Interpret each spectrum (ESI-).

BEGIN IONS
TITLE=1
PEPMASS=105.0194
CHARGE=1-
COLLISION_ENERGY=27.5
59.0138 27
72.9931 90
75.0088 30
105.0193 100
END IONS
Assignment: Ion formula C3H5O4-; adduct and structure open. (p = 1.00).
Assigned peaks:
105.0193 C3H5O4- precursor
75.0088 C2H3O3-
72.9931 C2HO3-
59.0138 C2H3O2-

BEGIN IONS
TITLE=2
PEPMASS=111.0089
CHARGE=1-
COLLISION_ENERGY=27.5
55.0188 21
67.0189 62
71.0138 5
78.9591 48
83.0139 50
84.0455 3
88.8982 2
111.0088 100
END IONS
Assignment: C5H3O3-; most likely C5H4O3 as [M-H]-. No structure assigned. (p = 1.00).
Assigned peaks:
111.0088 C5H3O3- precursor
83.0139 C4H3O2-
67.0189 C4H3O-
55.0188 C3H3O-
Chance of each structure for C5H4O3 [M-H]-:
3-hydroxy-2H-pyran-2-one, O=c1occcc1O, p=0.30
5-hydroxyfuran-2-carbaldehyde, O=Cc1ccc(O)o1, p=0.11
3-hydroxyfuran-2-carbaldehyde, O=Cc1occc1O, p=0.06
5-hydroxypyran-2-one, O=c1ccc(O)co1, p=0.05
5-hydroxycyclopent-3-ene-1,2-dione, O=C1C=CC(O)C1=O (in silico), p=0.03
something else, p=0.45

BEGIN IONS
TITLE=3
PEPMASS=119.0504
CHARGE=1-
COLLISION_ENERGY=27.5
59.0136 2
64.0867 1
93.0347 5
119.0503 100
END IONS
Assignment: C8H7O-; most likely C8H8O as [M-H]-. No structure assigned. (p = 0.97).
Assigned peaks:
119.0503 C8H7O- precursor
93.0347 C6H5O-

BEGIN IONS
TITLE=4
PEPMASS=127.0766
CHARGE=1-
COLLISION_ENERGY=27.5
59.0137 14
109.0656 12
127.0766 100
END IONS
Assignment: C7H11O2-; most likely C7H12O2 as [M-H]-. No structure assigned. (p = 0.95).
Assigned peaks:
127.0766 C7H11O2- precursor
109.0656 C7H9O-
59.0137 C2H3O2-

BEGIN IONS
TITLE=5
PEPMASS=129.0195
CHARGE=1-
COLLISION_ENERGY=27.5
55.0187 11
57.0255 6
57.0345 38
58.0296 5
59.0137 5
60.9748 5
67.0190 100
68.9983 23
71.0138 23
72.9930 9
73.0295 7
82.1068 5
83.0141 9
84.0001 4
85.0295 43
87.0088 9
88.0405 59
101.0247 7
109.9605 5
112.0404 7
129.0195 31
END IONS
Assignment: Ion formula C5H5O4-; adduct and structure open. (p = 1.00).
Assigned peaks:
129.0195 C5H5O4- precursor
101.0247 C4H5O3-
87.0088 C3H3O3-
85.0295 C4H5O2-
83.0141 C4H3O2-
73.0295 C3H5O2-
72.9930 C2HO3-
71.0138 C3H3O2-
68.9983 C3HO2-
67.0190 C4H3O-
59.0137 C2H3O2-
57.0345 C3H5O-
55.0187 C3H3O-

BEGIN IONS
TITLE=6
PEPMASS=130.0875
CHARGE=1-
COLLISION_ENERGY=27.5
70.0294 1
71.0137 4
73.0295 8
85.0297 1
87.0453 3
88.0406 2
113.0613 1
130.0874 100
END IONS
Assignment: C6H12NO2-; most likely C6H13NO2 as [M-H]-. No structure assigned. Likely class: Carboxylic acids and derivatives. (p = 0.96).
Assigned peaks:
130.0874 C6H12NO2- precursor
113.0613 C6H9O2-
88.0406 C3H6NO2-
87.0453 C4H7O2-
85.0297 C4H5O2-
73.0295 C3H5O2-
71.0137 C3H3O2-
70.0294 C3H4NO-

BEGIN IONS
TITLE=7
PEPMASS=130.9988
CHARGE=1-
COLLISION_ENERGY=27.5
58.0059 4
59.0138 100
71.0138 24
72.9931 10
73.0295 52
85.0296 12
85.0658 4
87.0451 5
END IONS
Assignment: C4H3O5-; most likely C4H4O5 as [M-H]-. No structure assigned. (p = 0.95).
Assigned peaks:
72.9931 C2HO3-
59.0138 C2H3O2-

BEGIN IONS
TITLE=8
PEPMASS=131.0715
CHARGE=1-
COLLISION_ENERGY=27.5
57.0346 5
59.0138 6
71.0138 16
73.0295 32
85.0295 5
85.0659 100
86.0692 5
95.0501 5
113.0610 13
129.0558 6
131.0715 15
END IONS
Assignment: Ion formula C6H11O3-; adduct and structure open. (p = 1.00).
Assigned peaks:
131.0715 C6H11O3- precursor
113.0610 C6H9O2-
95.0501 C6H7O-
85.0659 C5H9O-
85.0295 C4H5O2-
73.0295 C3H5O2-
71.0138 C3H3O2-
59.0138 C2H3O2-
57.0346 C3H5O-

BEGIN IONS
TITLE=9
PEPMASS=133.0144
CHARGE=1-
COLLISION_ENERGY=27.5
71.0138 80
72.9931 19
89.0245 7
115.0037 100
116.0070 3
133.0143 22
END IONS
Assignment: Ion formula C4H5O5-; adduct and structure open. Likely class: Hydroxy acids and derivatives. (p = 1.00).
Assigned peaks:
133.0143 C4H5O5- precursor
115.0037 C4H3O4-
89.0245 C3H5O3-
72.9931 C2HO3-
71.0138 C3H3O2-

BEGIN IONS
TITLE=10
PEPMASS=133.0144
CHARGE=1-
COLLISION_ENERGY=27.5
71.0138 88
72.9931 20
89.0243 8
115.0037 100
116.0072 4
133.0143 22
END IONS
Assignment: Ion formula C4H5O5-; adduct and structure open. Likely class: Hydroxy acids and derivatives. (p = 1.00).
Assigned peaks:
133.0143 C4H5O5- precursor
115.0037 C4H3O4-
89.0243 C3H5O3-
72.9931 C2HO3-
71.0138 C3H3O2-

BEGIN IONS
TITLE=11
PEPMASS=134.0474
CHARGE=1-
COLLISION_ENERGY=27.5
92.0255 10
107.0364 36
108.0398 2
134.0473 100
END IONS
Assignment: Ion formula C5H4N5-; adduct and structure open. (p = 1.00).
Assigned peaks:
134.0473 C5H4N5- precursor
107.0364 C4H3N4-
92.0255 C4H2N3-

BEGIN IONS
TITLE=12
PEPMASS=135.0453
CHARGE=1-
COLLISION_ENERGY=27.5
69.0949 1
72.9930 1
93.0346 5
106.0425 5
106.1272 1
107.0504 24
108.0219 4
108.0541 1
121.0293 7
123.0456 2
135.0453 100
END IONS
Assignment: Ion formula C8H7O2-; adduct and structure open. (p = 1.00).
Assigned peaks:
135.0453 C8H7O2- precursor
121.0293 C7H5O2-
108.0219 C6H4O2-•
107.0504 C7H7O-
106.0425 C7H6O-•
93.0346 C6H5O-

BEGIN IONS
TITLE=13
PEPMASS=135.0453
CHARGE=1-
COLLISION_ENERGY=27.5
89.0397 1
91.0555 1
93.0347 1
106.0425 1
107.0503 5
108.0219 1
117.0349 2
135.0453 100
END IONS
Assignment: Ion formula C8H7O2-; adduct and structure open. (p = 1.00).
Assigned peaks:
135.0453 C8H7O2- precursor
117.0349 C8H5O-
108.0219 C6H4O2-•
107.0503 C7H7O-
106.0425 C7H6O-•
93.0347 C6H5O-
91.0555 C7H7-
89.0397 C7H5-

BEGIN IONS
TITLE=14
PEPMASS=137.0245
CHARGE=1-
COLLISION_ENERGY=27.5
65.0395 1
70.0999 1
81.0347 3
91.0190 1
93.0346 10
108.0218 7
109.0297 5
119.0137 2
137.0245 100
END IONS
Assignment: Ion formula C7H5O3-; adduct and structure open. (p = 1.00).
Assigned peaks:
137.0245 C7H5O3- precursor
109.0297 C6H5O2-
108.0218 C6H4O2-•
93.0346 C6H5O-
81.0347 C5H5O-
65.0395 C5H5-

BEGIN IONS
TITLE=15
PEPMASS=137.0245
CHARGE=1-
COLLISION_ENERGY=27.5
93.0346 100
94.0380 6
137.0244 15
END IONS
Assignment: Ion formula C7H5O3-; adduct and structure open. (p = 1.00).
Assigned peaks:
137.0244 C7H5O3- precursor
93.0346 C6H5O-

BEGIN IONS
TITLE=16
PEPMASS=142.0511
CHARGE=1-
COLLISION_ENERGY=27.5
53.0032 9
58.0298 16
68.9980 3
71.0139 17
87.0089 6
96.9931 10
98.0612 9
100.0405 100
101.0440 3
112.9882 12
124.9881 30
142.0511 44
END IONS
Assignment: C6H8NO3-; most likely C6H9NO3 as [M-H]-. No structure assigned. (p = 0.98).
Assigned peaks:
142.0511 C6H8NO3- precursor
100.0405 C4H6NO2-
98.0612 C5H8NO-
96.9931 C4HO3-
87.0089 C3H3O3-
71.0139 C3H3O2-
58.0298 C2H4NO-
53.0032 C3HO-
Chance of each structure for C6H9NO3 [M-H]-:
1-acetylazetidine-2-carboxylic acid, CC(=O)N1CCC1C(=O)O, p=0.15
2-acetamidobut-2-enoic acid, CC=C(NC(C)=O)C(=O)O, p=0.08
1-acetamidocyclopropane-1-carboxylic acid, CC(=O)NC1(C(=O)O)CC1, p=0.03
something else, p=0.74

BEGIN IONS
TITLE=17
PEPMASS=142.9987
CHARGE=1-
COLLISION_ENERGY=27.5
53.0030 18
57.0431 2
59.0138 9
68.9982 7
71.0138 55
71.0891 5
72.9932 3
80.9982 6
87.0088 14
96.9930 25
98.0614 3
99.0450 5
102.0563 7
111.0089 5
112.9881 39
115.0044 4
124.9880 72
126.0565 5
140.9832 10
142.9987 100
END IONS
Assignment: Ion formula C5H3O5-; adduct and structure open. (p = 1.00).
Assigned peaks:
142.9987 C5H3O5- precursor
115.0044 C4H3O4-
112.9881 C4HO4-
96.9930 C4HO3-
87.0088 C3H3O3-
80.9982 C4HO2-
71.0138 C3H3O2-
68.9982 C3HO2-
59.0138 C2H3O2-
53.0030 C3HO-

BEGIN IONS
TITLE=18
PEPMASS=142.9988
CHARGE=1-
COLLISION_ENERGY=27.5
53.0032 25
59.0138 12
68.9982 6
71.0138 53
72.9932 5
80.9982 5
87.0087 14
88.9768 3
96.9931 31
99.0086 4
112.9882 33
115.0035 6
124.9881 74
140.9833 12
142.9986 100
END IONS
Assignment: Ion formula C5H3O5-; adduct and structure open. (p = 1.00).
Assigned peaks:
142.9986 C5H3O5- precursor
115.0035 C4H3O4-
112.9882 C4HO4-
99.0086 C4H3O3-
96.9931 C4HO3-
87.0087 C3H3O3-
80.9982 C4HO2-
72.9932 C2HO3-
71.0138 C3H3O2-
68.9982 C3HO2-
59.0138 C2H3O2-
53.0032 C3HO-

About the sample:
Study organism: Pterocarpus macrocarpus
MS platform: Q Exactive
Study: Reference metabolome of Pterocarpus macrocarpus, several tissues, redundant spectra removed
